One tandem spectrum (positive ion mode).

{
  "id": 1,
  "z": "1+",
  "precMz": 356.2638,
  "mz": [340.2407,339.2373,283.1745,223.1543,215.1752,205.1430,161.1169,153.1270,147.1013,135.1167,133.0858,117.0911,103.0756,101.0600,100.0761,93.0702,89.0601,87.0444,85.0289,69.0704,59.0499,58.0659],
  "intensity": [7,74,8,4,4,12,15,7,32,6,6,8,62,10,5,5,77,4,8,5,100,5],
  "ann": ["","","","C10H23O5+","","","C8H17O3+","C10H17O+","C7H15O3+","C10H15+","C6H13O3+","C6H13O2+","C5H11O2+","C5H9O2+","","C7H9+","C4H9O2+","C4H7O2+","C4H5O2+","C5H9+","C3H7O+",""]
}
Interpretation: C16H38NO7+; most likely C16H34O7 as [M+NH4]+. No structure assigned. Likely class: Organooxygen compounds. Confidence 0.92. Elutes at 1.9 min.

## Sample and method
Species: Homo sapiens
Mass spectrometer: Q-Exactive MS
Study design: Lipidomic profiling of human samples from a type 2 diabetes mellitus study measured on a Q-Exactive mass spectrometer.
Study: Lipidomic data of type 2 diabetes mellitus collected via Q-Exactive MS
Keywords: metabolomics
